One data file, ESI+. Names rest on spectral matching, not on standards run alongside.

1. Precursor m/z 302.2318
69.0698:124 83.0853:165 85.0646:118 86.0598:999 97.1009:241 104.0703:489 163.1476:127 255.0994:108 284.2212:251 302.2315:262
Likely formula C16H31NO4 ([M+H]+, ion C16H32NO4+). Class: Carboxylic acids and derivatives. (p = 0.97). Elutes at 254 s.
Annotated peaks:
- 302.2315 C16H32NO4+ precursor
- 284.2212 C16H30NO3+ (H2O lost)
- 163.1476 C12H19+
- 104.0703 C4H10NO2+
- 97.1009 C7H13+
- 86.0598 C4H8NO+
- 85.0646 C5H9O+
- 83.0853 C6H11+
- 69.0698 C5H9+

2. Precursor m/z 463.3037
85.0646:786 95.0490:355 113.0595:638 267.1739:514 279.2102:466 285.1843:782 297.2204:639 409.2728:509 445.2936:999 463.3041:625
The ion is C27H43O6+. (p = 1.00). Elutes at 233 s.
Annotated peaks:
- 463.3041 C27H43O6+ precursor
- 445.2936 C27H41O5+ (H2O lost)
- 409.2728 C27H37O3+ (3 H2O lost)
- 297.2204 C21H29O+
- 285.1843 C19H25O2+
- 113.0595 C6H9O2+
- 95.0490 C6H7O+
- 85.0646 C5H9O+

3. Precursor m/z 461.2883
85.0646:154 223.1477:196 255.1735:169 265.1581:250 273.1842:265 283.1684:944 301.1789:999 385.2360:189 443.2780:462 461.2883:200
The ion is C27H41O6+. (p = 1.00). Elutes at 243 s.
Annotated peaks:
- 461.2883 C27H41O6+ precursor
- 443.2780 C27H39O5+ (H2O lost)
- 385.2360 C24H33O4+ (C3H8O2 lost)
- 301.1789 C19H25O3+
- 283.1684 C19H23O2+
- 273.1842 C18H25O2+
- 255.1735 C18H23O+
- 223.1477 C17H19+
- 85.0646 C5H9O+

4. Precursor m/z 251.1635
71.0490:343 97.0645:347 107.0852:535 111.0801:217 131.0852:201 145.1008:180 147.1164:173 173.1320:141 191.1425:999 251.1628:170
Likely formula C15H22O3 ([M+H]+, ion C15H23O3+). (p = 0.96). Elutes at 229 s.
Annotated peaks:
- 251.1628 C15H23O3+ precursor
- 191.1425 C13H19O+ (C2H4O2 lost)
- 173.1320 C13H17+ (C2H6O3 lost)
- 147.1164 C11H15+
- 145.1008 C11H13+
- 131.0852 C10H11+
- 111.0801 C7H11O+
- 107.0852 C8H11+
- 97.0645 C6H9O+
- 71.0490 C4H7O+

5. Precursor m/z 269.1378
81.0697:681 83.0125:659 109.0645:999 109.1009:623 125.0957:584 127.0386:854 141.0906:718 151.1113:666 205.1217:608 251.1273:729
The ion is C14H21O5+. (p = 1.00). Elutes at 237 s.
Annotated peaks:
- 251.1273 C14H19O4+ (H2O lost)
- 205.1217 C13H17O2+ (CH2O2 + H2O lost)
- 151.1113 C10H15O+
- 141.0906 C8H13O2+
- 127.0386 C6H7O3+
- 125.0957 C8H13O+
- 109.1009 C8H13+
- 109.0645 C7H9O+
- 83.0125 C4H3O2+
- 81.0697 C6H9+

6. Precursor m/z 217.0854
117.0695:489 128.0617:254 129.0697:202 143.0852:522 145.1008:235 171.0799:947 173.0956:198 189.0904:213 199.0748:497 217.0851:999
The ion is C13H13O3+. (p = 1.00). Elutes at 231 s.
Annotated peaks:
- 217.0851 C13H13O3+ precursor
- 199.0748 C13H11O2+ (H2O lost)
- 189.0904 C12H13O2+ (CO lost)
- 173.0956 C12H13O+ (CO2 lost)
- 171.0799 C12H11O+ (CH2O2 lost)
- 145.1008 C11H13+ (C2O3 lost)
- 143.0852 C11H11+ (C2H2O3 lost)
- 129.0697 C10H9+ (C3H4O3 lost)
- 128.0617 C10H8+•
- 117.0695 C9H9+

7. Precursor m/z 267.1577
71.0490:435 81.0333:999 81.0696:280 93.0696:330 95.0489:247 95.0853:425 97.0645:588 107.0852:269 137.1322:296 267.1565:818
Not annotated. Elutes at 236 s.

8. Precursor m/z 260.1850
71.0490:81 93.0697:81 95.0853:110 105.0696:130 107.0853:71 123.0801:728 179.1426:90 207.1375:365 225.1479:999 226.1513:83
Likely formula C13H22O4 ([M+NH4]+, ion C13H26NO4+). (p = 0.92). Elutes at 236 s.
Structure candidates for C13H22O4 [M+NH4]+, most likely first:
- CC1(C)OC2(C)CCC1(O)OC21CCCCO1 (0.07)
- CC1OC2(C)CC3OCCCC3OC2CC1O (0.07)
- not listed (0.86)
Annotated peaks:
- 225.1479 C13H21O3+ (H2O + NH3 lost)
- 207.1375 C13H19O2+ (2 H2O + NH3 lost)
- 179.1426 C12H19O+ (CH7NO3 lost)
- 123.0801 C8H11O+
- 107.0853 C8H11+
- 105.0696 C8H9+
- 95.0853 C7H11+
- 93.0697 C7H9+
- 71.0490 C4H7O+

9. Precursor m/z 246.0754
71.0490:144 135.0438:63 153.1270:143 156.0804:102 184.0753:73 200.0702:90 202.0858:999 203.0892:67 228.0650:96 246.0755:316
The ion is C13H12NO4+. (p = 0.99). Elutes at 244 s.
Annotated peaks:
- 246.0755 C13H12NO4+ precursor
- 228.0650 C13H10NO3+ (H2O lost)
- 202.0858 C12H12NO2+ (CO2 lost)
- 200.0702 C12H10NO2+ (CH2O2 lost)
- 184.0753 C12H10NO+ (CH2O3 lost)
- 156.0804 C11H10N+ (C2H2O4 lost)
- 135.0438 C8H7O2+
- 71.0490 C4H7O+

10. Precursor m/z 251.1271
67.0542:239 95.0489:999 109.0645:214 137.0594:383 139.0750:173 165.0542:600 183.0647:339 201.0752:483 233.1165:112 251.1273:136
Likely formula C14H18O4 ([M+H]+, ion C14H19O4+). (p = 0.96). Elutes at 248 s.
Annotated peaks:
- 251.1273 C14H19O4+ precursor
- 233.1165 C14H17O3+ (H2O lost)
- 183.0647 C9H11O4+ (C5H8 lost)
- 165.0542 C9H9O3+ (C5H10O lost)
- 139.0750 C8H11O2+
- 137.0594 C8H9O2+
- 109.0645 C7H9O+
- 95.0489 C6H7O+
- 67.0542 C5H7+

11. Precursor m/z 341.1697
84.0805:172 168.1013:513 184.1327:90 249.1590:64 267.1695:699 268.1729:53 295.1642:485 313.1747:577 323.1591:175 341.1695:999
Likely formula C16H24N2O6 ([M+H]+, ion C16H25N2O6+). (p = 0.86). Elutes at 250 s.
Annotated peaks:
- 341.1695 C16H25N2O6+ precursor
- 323.1591 C16H23N2O5+ (H2O lost)
- 313.1747 C15H25N2O5+ (CO lost)
- 295.1642 C15H23N2O4+ (CH2O2 lost)
- 267.1695 C14H23N2O3+ (C2H2O3 lost)
- 249.1590 C14H21N2O2+ (C2H4O4 lost)
- 184.1327 C10H18NO2+
- 168.1013 C9H14NO2+
- 84.0805 C5H10N+

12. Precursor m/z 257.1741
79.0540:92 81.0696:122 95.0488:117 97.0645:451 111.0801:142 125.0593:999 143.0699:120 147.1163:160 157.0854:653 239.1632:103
The ion is C14H25O4+. (p = 1.00). Elutes at 244 s.
Annotated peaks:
- 239.1632 C14H23O3+ (H2O lost)
- 157.0854 C8H13O3+
- 147.1163 C11H15+
- 143.0699 C7H11O3+
- 125.0593 C7H9O2+
- 111.0801 C7H11O+
- 97.0645 C6H9O+
- 95.0488 C6H7O+
- 81.0696 C6H9+
- 79.0540 C6H7+

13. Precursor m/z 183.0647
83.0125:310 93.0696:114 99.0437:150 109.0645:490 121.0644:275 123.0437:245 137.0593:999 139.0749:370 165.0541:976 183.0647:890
The ion is C9H11O4+. (p = 1.00) May be an in-source fragment of scan 10. Elutes at 250 s.
Annotated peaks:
- 183.0647 C9H11O4+ precursor
- 165.0541 C9H9O3+ (H2O lost)
- 139.0749 C8H11O2+ (CO2 lost)
- 137.0593 C8H9O2+ (CH2O2 lost)
- 123.0437 C7H7O2+ (C2H4O2 lost)
- 121.0644 C8H9O+ (CH2O3 lost)
- 109.0645 C7H9O+ (C2H2O3 lost)
- 99.0437 C5H7O2+ (C4H4O2 lost)
- 93.0696 C7H9+ (C2H2O4 lost)
- 83.0125 C4H3O2+

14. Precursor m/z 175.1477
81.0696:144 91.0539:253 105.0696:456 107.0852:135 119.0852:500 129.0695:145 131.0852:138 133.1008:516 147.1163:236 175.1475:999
The ion is C13H19+. (p = 0.99). Elutes at 243 s.
Annotated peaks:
- 175.1475 C13H19+ precursor
- 147.1163 C11H15+ (C2H4 lost)
- 133.1008 C10H13+ (C3H6 lost)
- 131.0852 C10H11+ (C3H8 lost)
- 119.0852 C9H11+ (C4H8 lost)
- 107.0852 C8H11+ (C5H8 lost)
- 105.0696 C8H9+ (C5H10 lost)
- 91.0539 C7H7+ (C6H12 lost)
- 81.0696 C6H9+ (C7H10 lost)

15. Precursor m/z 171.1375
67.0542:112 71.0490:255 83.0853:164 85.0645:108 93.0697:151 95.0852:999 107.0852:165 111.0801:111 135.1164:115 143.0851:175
The ion is C10H19O2+. (p = 1.00). Elutes at 238 s.
Annotated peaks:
- 135.1164 C10H15+ (2 H2O lost)
- 111.0801 C7H11O+ (C3H8O lost)
- 107.0852 C8H11+ (C2H8O2 lost)
- 95.0852 C7H11+ (C3H8O2 lost)
- 93.0697 C7H9+ (C3H10O2 lost)
- 85.0645 C5H9O+ (C5H10O lost)
- 83.0853 C6H11+ (C4H8O2 lost)
- 71.0490 C4H7O+
- 67.0542 C5H7+

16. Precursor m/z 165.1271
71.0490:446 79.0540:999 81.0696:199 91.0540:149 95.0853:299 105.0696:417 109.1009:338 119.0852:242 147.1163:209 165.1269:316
The ion is C11H17O+. (p = 0.99). Elutes at 234 s.
Annotated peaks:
- 165.1269 C11H17O+ precursor
- 147.1163 C11H15+ (H2O lost)
- 119.0852 C9H11+ (C2H6O lost)
- 109.1009 C8H13+ (C3H4O lost)
- 105.0696 C8H9+ (C3H8O lost)
- 95.0853 C7H11+ (C4H6O lost)
- 91.0540 C7H7+ (C4H10O lost)
- 81.0696 C6H9+ (C5H8O lost)
- 79.0540 C6H7+ (C5H10O lost)
- 71.0490 C4H7O+ (C7H10 lost)

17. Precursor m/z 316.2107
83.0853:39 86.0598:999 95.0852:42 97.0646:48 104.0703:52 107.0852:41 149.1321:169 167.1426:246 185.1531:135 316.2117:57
Likely formula C16H29NO5 ([M+H]+, ion C16H30NO5+). Class: Carboxylic acids and derivatives. (p = 0.99). Elutes at 251 s.
Structure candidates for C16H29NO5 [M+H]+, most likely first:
- O=C(O)CCCCCCCCCCC(=O)NCCCC(=O)O (in silico) (0.11)
- not listed (0.89)
Annotated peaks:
- 316.2117 C16H30NO5+ precursor
- 185.1531 C11H21O2+
- 167.1426 C11H19O+
- 149.1321 C11H17+
- 107.0852 C8H11+
- 104.0703 C4H10NO2+
- 97.0646 C6H9O+
- 95.0852 C7H11+
- 86.0598 C4H8NO+

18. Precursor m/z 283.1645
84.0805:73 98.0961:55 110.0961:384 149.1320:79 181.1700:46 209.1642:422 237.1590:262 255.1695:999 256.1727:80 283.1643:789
Likely formula C14H22N2O4 ([M+H]+, ion C14H23N2O4+). Class: Carboxylic acids and derivatives. (p = 0.86). Elutes at 248 s.
Annotated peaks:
- 283.1643 C14H23N2O4+ precursor
- 255.1695 C13H23N2O3+ (CO lost)
- 237.1590 C13H21N2O2+ (CH2O2 lost)
- 209.1642 C12H21N2O+ (C2H2O3 lost)
- 181.1700 C11H21N2+
- 149.1320 C11H17+
- 110.0961 C7H12N+
- 98.0961 C6H12N+
- 84.0805 C5H10N+

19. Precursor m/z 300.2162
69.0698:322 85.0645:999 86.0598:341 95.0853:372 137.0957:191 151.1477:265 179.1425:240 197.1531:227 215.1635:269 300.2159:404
The ion is C16H30NO4+. (p = 0.99). Elutes at 255 s.
Annotated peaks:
- 300.2159 C16H30NO4+ precursor
- 215.1635 C12H23O3+ (C4H7NO lost)
- 197.1531 C12H21O2+
- 179.1425 C12H19O+
- 151.1477 C11H19+
- 137.0957 C9H13O+
- 95.0853 C7H11+
- 86.0598 C4H8NO+
- 85.0645 C5H9O+
- 69.0698 C5H9+

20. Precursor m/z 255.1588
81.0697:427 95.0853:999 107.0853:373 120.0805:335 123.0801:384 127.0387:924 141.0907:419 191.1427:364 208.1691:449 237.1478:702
Level 4: C14H23O4+. Elutes at 254 s.
Annotated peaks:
- 237.1478 C14H21O3+ (H2O lost)
- 191.1427 C13H19O+ (CH2O2 + H2O lost)
- 141.0907 C8H13O2+
- 127.0387 C6H7O3+
- 123.0801 C8H11O+
- 107.0853 C8H11+
- 95.0853 C7H11+
- 81.0697 C6H9+

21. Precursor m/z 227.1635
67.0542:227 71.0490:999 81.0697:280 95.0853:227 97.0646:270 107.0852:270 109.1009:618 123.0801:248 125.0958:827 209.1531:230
The ion is C13H23O3+. (p = 1.00). Elutes at 251 s.
Annotated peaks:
- 209.1531 C13H21O2+ (H2O lost)
- 125.0958 C8H13O+
- 123.0801 C8H11O+
- 109.1009 C8H13+
- 107.0852 C8H11+
- 97.0646 C6H9O+
- 95.0853 C7H11+
- 81.0697 C6H9+
- 71.0490 C4H7O+
- 67.0542 C5H7+

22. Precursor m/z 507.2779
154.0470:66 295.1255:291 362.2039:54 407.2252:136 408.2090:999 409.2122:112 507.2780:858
Not annotated. Elutes at 234 s.

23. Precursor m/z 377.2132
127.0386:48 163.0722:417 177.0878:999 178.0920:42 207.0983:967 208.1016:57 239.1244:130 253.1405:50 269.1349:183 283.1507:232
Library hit: COCN(CO)c1nc(N(COC)COC)nc(N(COC)COC)n1; C14H28N6O6; [M+H]+. A positional isomer or stereoisomer could give the same spectrum. Elutes at 231 s.
Annotated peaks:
- 283.1507 C11H19N6O3+ (C3H10O3 lost)
- 207.0983 C8H11N6O+
- 177.0878 C7H9N6+
- 163.0722 C6H7N6+

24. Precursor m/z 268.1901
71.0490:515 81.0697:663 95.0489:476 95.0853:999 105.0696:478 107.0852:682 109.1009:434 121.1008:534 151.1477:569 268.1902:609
Likely formula C15H22O3 ([M+NH4]+, ion C15H26NO3+). (p = 0.94). Elutes at 252 s.
Annotated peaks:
- 268.1902 C15H26NO3+ precursor
- 151.1477 C11H19+
- 109.1009 C8H13+
- 107.0852 C8H11+
- 105.0696 C8H9+
- 95.0853 C7H11+
- 95.0489 C6H7O+
- 81.0697 C6H9+
- 71.0490 C4H7O+

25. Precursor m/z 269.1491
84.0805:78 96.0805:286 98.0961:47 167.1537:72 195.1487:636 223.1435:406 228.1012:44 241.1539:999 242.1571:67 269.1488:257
Likely formula C13H20N2O4 ([M+H]+, ion C13H21N2O4+). (p = 0.93). Elutes at 240 s.
Structure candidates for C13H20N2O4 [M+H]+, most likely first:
- Gramipiperazine B, CCC(C)C1NC(=O)C2CCCC(C(=O)O)N2C1=O (0.25)
- CC(C)CC1NC(=O)C2CCCC(C(=O)O)N2C1=O (in silico) (0.03)
- not listed (0.72)
Annotated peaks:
- 269.1488 C13H21N2O4+ precursor
- 241.1539 C12H21N2O3+ (CO lost)
- 223.1435 C12H19N2O2+ (CH2O2 lost)
- 195.1487 C11H19N2O+ (C2H2O3 lost)
- 167.1537 C10H19N2+
- 98.0961 C6H12N+
- 96.0805 C6H10N+
- 84.0805 C5H10N+

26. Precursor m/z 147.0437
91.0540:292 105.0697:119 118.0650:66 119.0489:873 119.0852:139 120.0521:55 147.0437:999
The ion is C9H7O2+. (p = 1.00). Elutes at 232 s.
Annotated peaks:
- 147.0437 C9H7O2+ precursor
- 119.0489 C8H7O+ (CO lost)
- 91.0540 C7H7+ (C2O2 lost)

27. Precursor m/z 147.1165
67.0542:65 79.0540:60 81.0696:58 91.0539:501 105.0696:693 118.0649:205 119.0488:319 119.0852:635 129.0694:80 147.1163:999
The ion is C11H15+. Possibly formed in the source. (p = 1.00). Elutes at 237 s.
Annotated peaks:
- 147.1163 C11H15+ precursor
- 119.0852 C9H11+ (C2H4 lost)
- 105.0696 C8H9+ (C3H6 lost)
- 91.0539 C7H7+ (C4H8 lost)
- 81.0696 C6H9+ (C5H6 lost)
- 79.0540 C6H7+ (C5H8 lost)
- 67.0542 C5H7+ (C6H8 lost)

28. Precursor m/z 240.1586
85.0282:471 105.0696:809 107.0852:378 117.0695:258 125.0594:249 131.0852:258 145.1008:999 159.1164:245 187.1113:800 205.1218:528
Likely formula C13H18O3 ([M+NH4]+, ion C13H22NO3+). (p = 0.99). Elutes at 246 s.
Annotated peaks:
- 205.1218 C13H17O2+ (H2O + NH3 lost)
- 187.1113 C13H15O+ (2 H2O + NH3 lost)
- 159.1164 C12H15+ (CH7NO3 lost)
- 145.1008 C11H13+ (C2H9NO3 lost)
- 131.0852 C10H11+
- 125.0594 C7H9O2+
- 117.0695 C9H9+
- 107.0852 C8H11+
- 105.0696 C8H9+
- 85.0282 C4H5O2+

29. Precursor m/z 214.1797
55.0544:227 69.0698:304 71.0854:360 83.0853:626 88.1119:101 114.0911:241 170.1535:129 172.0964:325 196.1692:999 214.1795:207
Best ion formula, uncertain: C12H24NO2+. (p = 0.87). Elutes at 232 s.
Annotated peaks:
- 214.1795 C12H24NO2+ precursor
- 196.1692 C12H22NO+ (H2O lost)
- 170.1535 C10H20NO+ (C2H4O lost)
- 114.0911 C6H12NO+
- 88.1119 C5H14N+
- 83.0853 C6H11+
- 71.0854 C5H11+
- 69.0698 C5H9+
- 55.0544 C4H7+

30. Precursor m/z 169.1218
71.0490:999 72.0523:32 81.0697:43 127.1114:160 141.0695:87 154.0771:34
Likely formula C10H16O2 ([M+H]+, ion C10H17O2+). (p = 0.93). Elutes at 247 s.
Annotated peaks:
- 127.1114 C8H15O+ (C2H2O lost)
- 81.0697 C6H9+ (C4H8O2 lost)
- 71.0490 C4H7O+ (C6H10O lost)

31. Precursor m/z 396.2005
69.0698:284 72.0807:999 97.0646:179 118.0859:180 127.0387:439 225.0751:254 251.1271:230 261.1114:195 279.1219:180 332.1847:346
Likely formula C20H29NO7 ([M+H]+, ion C20H30NO7+). Class: Carboxylic acids and derivatives. (p = 0.85). Elutes at 254 s.
Annotated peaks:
- 332.1847 C19H26NO4+ (CH2O2 + H2O lost)
- 279.1219 C15H19O5+
- 261.1114 C15H17O4+
- 251.1271 C14H19O4+
- 225.0751 C11H13O5+
- 127.0387 C6H7O3+
- 118.0859 C5H12NO2+
- 97.0646 C6H9O+
- 72.0807 C4H10N+
- 69.0698 C5H9+

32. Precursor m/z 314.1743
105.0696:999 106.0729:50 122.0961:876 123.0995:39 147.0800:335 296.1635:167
The ion is C19H24NO3+. (p = 0.98). Elutes at 235 s.
Annotated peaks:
- 296.1635 C19H22NO2+ (H2O lost)
- 147.0800 C10H11O+
- 122.0961 C8H12N+
- 105.0696 C8H9+

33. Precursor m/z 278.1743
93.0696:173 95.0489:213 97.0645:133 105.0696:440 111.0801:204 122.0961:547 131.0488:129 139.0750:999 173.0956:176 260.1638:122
The ion is C16H24NO3+. (p = 1.00). Elutes at 230 s.
Annotated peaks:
- 260.1638 C16H22NO2+ (H2O lost)
- 173.0956 C12H13O+
- 139.0750 C8H11O2+
- 131.0488 C9H7O+
- 111.0801 C7H11O+
- 105.0696 C8H9+
- 97.0645 C6H9O+
- 95.0489 C6H7O+
- 93.0696 C7H9+

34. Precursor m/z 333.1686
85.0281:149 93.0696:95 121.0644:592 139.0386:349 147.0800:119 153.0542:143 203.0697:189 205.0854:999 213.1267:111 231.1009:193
The ion is C19H25O5+. (p = 1.00). Elutes at 240 s.
Annotated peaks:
- 231.1009 C14H15O3+
- 213.1267 C15H17O+
- 205.0854 C12H13O3+
- 203.0697 C12H11O3+
- 153.0542 C8H9O3+
- 147.0800 C10H11O+
- 139.0386 C7H7O3+
- 121.0644 C8H9O+
- 93.0696 C7H9+
- 85.0281 C4H5O2+

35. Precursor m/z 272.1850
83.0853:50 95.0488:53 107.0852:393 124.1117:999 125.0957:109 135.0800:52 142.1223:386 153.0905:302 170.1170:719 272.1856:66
Likely formula C14H25NO4 ([M+H]+, ion C14H26NO4+). Class: Carboxylic acids and derivatives. (p = 0.88). Elutes at 237 s.
Annotated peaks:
- 272.1856 C14H26NO4+ precursor
- 170.1170 C9H16NO2+
- 153.0905 C9H13O2+
- 142.1223 C8H16NO+
- 135.0800 C9H11O+
- 125.0957 C8H13O+
- 124.1117 C8H14N+
- 107.0852 C8H11+
- 95.0488 C6H7O+
- 83.0853 C6H11+

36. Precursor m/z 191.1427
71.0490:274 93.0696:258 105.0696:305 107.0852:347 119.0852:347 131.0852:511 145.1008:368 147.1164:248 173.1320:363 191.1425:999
The ion is C13H19O+. (p = 1.00). Elutes at 251 s.
Annotated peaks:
- 191.1425 C13H19O+ precursor
- 173.1320 C13H17+ (H2O lost)
- 147.1164 C11H15+ (C2H4O lost)
- 145.1008 C11H13+ (C2H6O lost)
- 131.0852 C10H11+ (C3H8O lost)
- 119.0852 C9H11+ (C4H8O lost)
- 107.0852 C8H11+ (C5H8O lost)
- 105.0696 C8H9+ (C5H10O lost)
- 93.0696 C7H9+ (C6H10O lost)
- 71.0490 C4H7O+

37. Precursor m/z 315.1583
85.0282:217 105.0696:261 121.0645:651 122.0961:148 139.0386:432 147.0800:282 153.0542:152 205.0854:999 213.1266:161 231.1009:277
Best ion formula, uncertain: C19H23O4+. (p = 0.86). Elutes at 241 s.
Annotated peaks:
- 231.1009 C14H15O3+ (C5H8O lost)
- 213.1266 C15H17O+
- 205.0854 C12H13O3+
- 153.0542 C8H9O3+
- 147.0800 C10H11O+
- 139.0386 C7H7O3+
- 121.0645 C8H9O+
- 105.0696 C8H9+
- 85.0282 C4H5O2+

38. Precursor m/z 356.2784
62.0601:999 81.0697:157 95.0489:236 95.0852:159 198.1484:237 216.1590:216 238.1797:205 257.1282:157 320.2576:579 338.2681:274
Likely formula C20H37NO4 ([M+H]+, ion C20H38NO4+). (p = 0.86). Elutes at 249 s.
Annotated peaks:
- 338.2681 C20H36NO3+ (H2O lost)
- 320.2576 C20H34NO2+ (2 H2O lost)
- 238.1797 C14H24NO2+
- 216.1590 C11H22NO3+
- 198.1484 C11H20NO2+
- 95.0852 C7H11+
- 95.0489 C6H7O+
- 81.0697 C6H9+
- 62.0601 C2H8NO+

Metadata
Source: Alternaria
Mass spectrometer: Q Exactive
Study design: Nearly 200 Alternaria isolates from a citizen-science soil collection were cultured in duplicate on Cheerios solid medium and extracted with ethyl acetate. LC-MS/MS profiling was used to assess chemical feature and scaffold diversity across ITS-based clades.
Time: 3 weeks
Extract: ethyl acetate
Method: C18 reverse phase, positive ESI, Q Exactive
Material: fungal culture extract
Project: Chemical and Genetic Fungal Diversity
Tags: LCMS, ALTERNARIA
